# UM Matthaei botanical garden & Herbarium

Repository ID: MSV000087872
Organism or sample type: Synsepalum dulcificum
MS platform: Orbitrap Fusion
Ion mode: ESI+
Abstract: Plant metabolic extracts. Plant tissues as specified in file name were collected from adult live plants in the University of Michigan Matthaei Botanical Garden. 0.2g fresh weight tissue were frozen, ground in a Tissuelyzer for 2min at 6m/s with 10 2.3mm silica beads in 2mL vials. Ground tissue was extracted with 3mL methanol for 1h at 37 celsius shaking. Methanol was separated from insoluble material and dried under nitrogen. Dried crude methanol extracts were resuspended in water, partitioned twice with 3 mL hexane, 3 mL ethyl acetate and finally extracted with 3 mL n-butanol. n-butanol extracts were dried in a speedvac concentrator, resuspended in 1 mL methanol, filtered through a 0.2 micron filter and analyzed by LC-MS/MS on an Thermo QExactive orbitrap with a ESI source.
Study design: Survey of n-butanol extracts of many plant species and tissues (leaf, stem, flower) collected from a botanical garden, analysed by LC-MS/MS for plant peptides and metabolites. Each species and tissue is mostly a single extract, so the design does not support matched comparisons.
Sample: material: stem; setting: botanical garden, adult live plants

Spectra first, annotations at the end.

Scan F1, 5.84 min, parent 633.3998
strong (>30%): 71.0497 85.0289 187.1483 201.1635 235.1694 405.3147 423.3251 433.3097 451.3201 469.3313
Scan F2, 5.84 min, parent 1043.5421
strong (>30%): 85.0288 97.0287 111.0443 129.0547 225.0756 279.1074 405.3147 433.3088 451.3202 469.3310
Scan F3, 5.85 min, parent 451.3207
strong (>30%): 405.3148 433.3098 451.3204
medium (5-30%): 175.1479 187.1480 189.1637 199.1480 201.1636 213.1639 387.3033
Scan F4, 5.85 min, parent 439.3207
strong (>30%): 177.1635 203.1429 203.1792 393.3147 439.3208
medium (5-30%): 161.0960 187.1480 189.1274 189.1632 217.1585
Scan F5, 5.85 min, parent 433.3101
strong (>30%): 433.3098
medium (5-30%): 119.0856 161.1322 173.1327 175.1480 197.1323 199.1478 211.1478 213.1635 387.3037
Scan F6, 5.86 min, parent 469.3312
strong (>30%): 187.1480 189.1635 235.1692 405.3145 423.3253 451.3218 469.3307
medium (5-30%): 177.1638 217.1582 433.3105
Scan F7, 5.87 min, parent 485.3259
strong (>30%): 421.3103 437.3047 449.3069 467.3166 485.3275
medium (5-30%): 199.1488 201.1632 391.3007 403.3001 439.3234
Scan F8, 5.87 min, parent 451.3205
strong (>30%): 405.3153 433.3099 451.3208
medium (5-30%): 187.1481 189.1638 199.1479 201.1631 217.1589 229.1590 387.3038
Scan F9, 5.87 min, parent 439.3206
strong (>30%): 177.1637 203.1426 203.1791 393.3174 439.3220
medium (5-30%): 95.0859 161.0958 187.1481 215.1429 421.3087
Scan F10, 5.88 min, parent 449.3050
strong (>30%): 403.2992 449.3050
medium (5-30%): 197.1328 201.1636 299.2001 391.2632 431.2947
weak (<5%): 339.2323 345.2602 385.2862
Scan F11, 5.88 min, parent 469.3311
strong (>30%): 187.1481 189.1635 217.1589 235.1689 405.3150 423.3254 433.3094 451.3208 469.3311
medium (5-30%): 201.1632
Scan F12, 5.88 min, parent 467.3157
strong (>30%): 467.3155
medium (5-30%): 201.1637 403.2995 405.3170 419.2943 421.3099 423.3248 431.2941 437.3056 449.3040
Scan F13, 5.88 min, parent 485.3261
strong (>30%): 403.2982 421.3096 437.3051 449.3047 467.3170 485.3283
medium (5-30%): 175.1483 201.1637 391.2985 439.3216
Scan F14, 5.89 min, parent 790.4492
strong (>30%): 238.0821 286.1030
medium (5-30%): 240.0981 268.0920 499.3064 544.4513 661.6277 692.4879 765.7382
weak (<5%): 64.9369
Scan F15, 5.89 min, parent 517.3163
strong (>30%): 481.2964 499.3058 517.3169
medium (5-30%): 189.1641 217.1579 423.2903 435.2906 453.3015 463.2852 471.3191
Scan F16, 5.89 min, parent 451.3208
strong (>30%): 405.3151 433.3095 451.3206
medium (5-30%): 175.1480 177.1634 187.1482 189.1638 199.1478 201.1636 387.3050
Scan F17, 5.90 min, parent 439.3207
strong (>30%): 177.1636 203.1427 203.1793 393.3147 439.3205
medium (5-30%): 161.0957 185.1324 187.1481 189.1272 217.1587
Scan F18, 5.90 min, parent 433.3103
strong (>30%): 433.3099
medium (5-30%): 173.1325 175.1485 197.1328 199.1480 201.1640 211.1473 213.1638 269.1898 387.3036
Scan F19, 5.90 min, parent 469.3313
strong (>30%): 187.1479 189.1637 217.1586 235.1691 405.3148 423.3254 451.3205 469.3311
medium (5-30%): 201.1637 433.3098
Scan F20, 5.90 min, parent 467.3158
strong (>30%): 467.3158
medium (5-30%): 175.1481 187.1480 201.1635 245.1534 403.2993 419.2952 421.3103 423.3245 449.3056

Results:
F1 (633.3998): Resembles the [M+H]+ spectrum of 3-(Hexopyranosyloxy)-2,6,23-trihydroxyolean-12-en-28-oic acid (CC1(C)CCC2(C(=O)O)CCC3(C)C(=CCC4C5(C)CC(O)C(OC6OC(CO)C(O)C(O)C6O)C(C)(CO)C5C(O)CC43C)C2C1, m/z 667.4052); the precursor differs by -H2O2. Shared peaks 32, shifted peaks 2. So [M+H]+ of C36H56O9. The link is tentative.
Peak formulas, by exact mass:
- 469.3313 = C30H45O4+
- 451.3201 = C30H43O3+
- 423.3251 = C29H43O2+
- 405.3147 = C29H41O+
- 235.1694 = C15H23O2+
F2 (1043.5421): Likely formula C52H82O21 ([M+H]+, ion C52H83O21+).
Peak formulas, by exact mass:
- 469.3310 = C30H45O4+
- 451.3202 = C30H43O3+
- 433.3088 = C30H41O2+
- 405.3147 = C29H41O+
- 279.1074 = C11H19O8+
- 225.0756 = C11H13O5+
- 129.0547 = C6H9O3+
- 111.0443 = C6H7O2+
- 97.0287 = C5H5O2+
- 85.0288 = C4H5O2+
F3 (451.3207): Level 3: C30H42O3 | [M+H]+ | Dysolenticin B or isomer | CC(C)=CC1C=C(C2CCC3(C)C4=CCC5C(C)(C)C(=O)CCC5(C)C4CCC23C)C(=O)O1 Co-elutes with F1, which gives this ion as a fragment: possibly formed in the source.
Peak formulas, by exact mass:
- 451.3204 = C30H43O3+ (precursor)
- 433.3098 = C30H41O2+ loss of H2O
- 405.3148 = C29H41O+ loss of CH2O2
- 387.3033 = C29H39+ loss of CH2O2 + H2O
- 213.1639 = C16H21+
- 199.1480 = C15H19+
F4 (439.3207): Ion formula C29H43O3+; adduct and structure open. Confidence 1.00.
Peak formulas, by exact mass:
- 439.3208 = C29H43O3+ (precursor)
- 393.3147 = C28H41O+ loss of CH2O2
- 217.1585 = C15H21O+
- 203.1792 = C15H23+
- 203.1429 = C14H19O+
- 189.1274 = C13H17O+
- 161.0960 = C11H13O+
F5 (433.3101): Ion formula C30H41O2+; adduct and structure open.
Peak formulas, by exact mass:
- 433.3098 = C30H41O2+ (precursor)
- 387.3037 = C29H39+ loss of CH2O2
- 213.1635 = C16H21+
- 211.1478 = C16H19+
- 199.1478 = C15H19+
- 197.1323 = C15H17+
- 161.1322 = C12H17+
- 119.0856 = C9H11+
F6 (469.3312): Ion formula C30H45O4+; adduct and structure open.
Peak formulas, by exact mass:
- 469.3307 = C30H45O4+ (precursor)
- 451.3218 = C30H43O3+ loss of H2O
- 433.3105 = C30H41O2+ loss of 2 H2O
- 423.3253 = C29H43O2+ loss of CH2O2
- 405.3145 = C29H41O+ loss of CH2O2 + H2O
- 235.1692 = C15H23O2+
- 217.1582 = C15H21O+
F7 (485.3259): Ion formula C30H45O5+; adduct and structure open. Confidence 1.00.
Peak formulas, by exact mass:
- 485.3275 = C30H45O5+ (precursor)
- 467.3166 = C30H43O4+ loss of H2O
- 449.3069 = C30H41O3+ loss of 2 H2O
- 439.3234 = C29H43O3+ loss of CH2O2
- 437.3047 = C29H41O3+ loss of CH4O2
- 421.3103 = C29H41O2+ loss of CH2O2 + H2O
- 403.3001 = C29H39O+ loss of CH6O4
- 391.3007 = C28H39O+ loss of C2H6O4
- 199.1488 = C15H19+
F8 (451.3205): Neutral formula C30H42O3 ([M+H]+); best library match Dysolenticin B, SMILES CC(C)=CC1C=C(C2CCC3(C)C4=CCC5C(C)(C)C(=O)CCC5(C)C4CCC23C)C(=O)O1. May be an in-source fragment of F2.
Peak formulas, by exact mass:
- 451.3208 = C30H43O3+ (precursor)
- 433.3099 = C30H41O2+ loss of H2O
- 405.3153 = C29H41O+ loss of CH2O2
- 387.3038 = C29H39+ loss of CH2O2 + H2O
- 229.1590 = C16H21O+
- 217.1589 = C15H21O+
- 199.1479 = C15H19+
F9 (439.3206): Ion formula C29H43O3+; adduct and structure open.
Peak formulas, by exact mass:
- 439.3220 = C29H43O3+ (precursor)
- 421.3087 = C29H41O2+ loss of H2O
- 393.3174 = C28H41O+ loss of CH2O2
- 215.1429 = C15H19O+
- 203.1791 = C15H23+
- 203.1426 = C14H19O+
- 161.0958 = C11H13O+
- 95.0859 = C7H11+
F10 (449.3050): Ion formula C30H41O3+; adduct and structure open. Confidence 0.93.
Peak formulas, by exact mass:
- 449.3050 = C30H41O3+ (precursor)
- 431.2947 = C30H39O2+ loss of H2O
- 403.2992 = C29H39O+ loss of CH2O2
- 391.2632 = C27H35O2+ loss of C3H6O
- 339.2323 = C23H31O2+
- 299.2001 = C20H27O2+
- 197.1328 = C15H17+
F11 (469.3311): Level 3: related to the [M+H]+ ion of Dysolenticin B, CC(C)=CC1C=C(C2CCC3(C)C4=CCC5C(C)(C)C(=O)CCC5(C)C4CCC23C)C(=O)O1, with +H2O (+18.0106 Da). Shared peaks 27, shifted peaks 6. That gives C30H45O4+. The link is tentative.
Peak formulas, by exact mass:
- 469.3311 = C30H45O4+ (precursor)
- 451.3208 = C30H43O3+ loss of H2O
- 433.3094 = C30H41O2+ loss of 2 H2O
- 423.3254 = C29H43O2+ loss of CH2O2
- 405.3150 = C29H41O+ loss of CH2O2 + H2O
- 235.1689 = C15H23O2+
- 217.1589 = C15H21O+
F12 (467.3157): Ion formula C30H43O4+; adduct and structure open. Confidence 1.00.
Peak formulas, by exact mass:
- 467.3155 = C30H43O4+ (precursor)
- 449.3040 = C30H41O3+ loss of H2O
- 437.3056 = C29H41O3+ loss of CH2O
- 431.2941 = C30H39O2+ loss of 2 H2O
- 423.3248 = C29H43O2+ loss of CO2
- 421.3099 = C29H41O2+ loss of CH2O2
- 419.2943 = C29H39O2+ loss of CH4O2
- 405.3170 = C29H41O+ loss of CH2O3
- 403.2995 = C29H39O+ loss of CH2O2 + H2O
F13 (485.3261): Ion formula C30H45O5+; adduct and structure open. Confidence 1.00.
Peak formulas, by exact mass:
- 485.3283 = C30H45O5+ (precursor)
- 467.3170 = C30H43O4+ loss of H2O
- 449.3047 = C30H41O3+ loss of 2 H2O
- 439.3216 = C29H43O3+ loss of CH2O2
- 437.3051 = C29H41O3+ loss of CH4O2
- 421.3096 = C29H41O2+ loss of CH2O2 + H2O
- 403.2982 = C29H39O+ loss of CH6O4
- 391.2985 = C28H39O+ loss of C2H6O4
F14 (790.4492): No annotation.
F15 (517.3163): Ion formula C30H45O7+; adduct and structure open. Class: Prenol lipids. Confidence 1.00.
Peak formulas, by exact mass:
- 517.3169 = C30H45O7+ (precursor)
- 499.3058 = C30H43O6+ loss of H2O
- 481.2964 = C30H41O5+ loss of 2 H2O
- 463.2852 = C30H39O4+ loss of 3 H2O
- 453.3015 = C29H41O4+ loss of CH2O2 + H2O
- 435.2906 = C29H39O3+ loss of CH6O4
- 423.2903 = C28H39O3+ loss of C2H6O4
- 217.1579 = C15H21O+
F16 (451.3208): Level 3: C30H42O3 | [M+H]+ | Dysolenticin B or isomer | CC(C)=CC1C=C(C2CCC3(C)C4=CCC5C(C)(C)C(=O)CCC5(C)C4CCC23C)C(=O)O1 Co-elutes with F11, which gives this ion as a fragment: possibly formed in the source.
Peak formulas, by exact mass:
- 451.3206 = C30H43O3+ (precursor)
- 433.3095 = C30H41O2+ loss of H2O
- 405.3151 = C29H41O+ loss of CH2O2
- 387.3050 = C29H39+ loss of CH2O2 + H2O
- 199.1478 = C15H19+
F17 (439.3207): Ion formula C29H43O3+; adduct and structure open.
Peak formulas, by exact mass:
- 439.3205 = C29H43O3+ (precursor)
- 393.3147 = C28H41O+ loss of CH2O2
- 217.1587 = C15H21O+
- 203.1793 = C15H23+
- 203.1427 = C14H19O+
- 189.1272 = C13H17O+
- 185.1324 = C14H17+
- 161.0957 = C11H13O+
F18 (433.3103): Ion formula C30H41O2+; adduct and structure open. Confidence 0.99.
Peak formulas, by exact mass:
- 433.3099 = C30H41O2+ (precursor)
- 387.3036 = C29H39+ loss of CH2O2
- 269.1898 = C19H25O+
- 213.1638 = C16H21+
- 211.1473 = C16H19+
- 199.1480 = C15H19+
- 197.1328 = C15H17+
F19 (469.3313): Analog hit: Dysolenticin B | CC(C)=CC1C=C(C2CCC3(C)C4=CCC5C(C)(C)C(=O)CCC5(C)C4CCC23C)C(=O)O1 | [M+H]+ | delta +18.0106 | +H2O. (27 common, 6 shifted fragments) Ion formula C30H45O4+. Treat the relationship as a lead only.
Peak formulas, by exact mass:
- 469.3311 = C30H45O4+ (precursor)
- 451.3205 = C30H43O3+ loss of H2O
- 433.3098 = C30H41O2+ loss of 2 H2O
- 423.3254 = C29H43O2+ loss of CH2O2
- 405.3148 = C29H41O+ loss of CH2O2 + H2O
- 235.1691 = C15H23O2+
- 217.1586 = C15H21O+
F20 (467.3158): Ion formula C30H43O4+; adduct and structure open.
Peak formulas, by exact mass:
- 467.3158 = C30H43O4+ (precursor)
- 449.3056 = C30H41O3+ loss of H2O
- 423.3245 = C29H43O2+ loss of CO2
- 421.3103 = C29H41O2+ loss of CH2O2
- 419.2952 = C29H39O2+ loss of CH4O2
- 403.2993 = C29H39O+ loss of CH2O2 + H2O
- 245.1534 = C16H21O2+
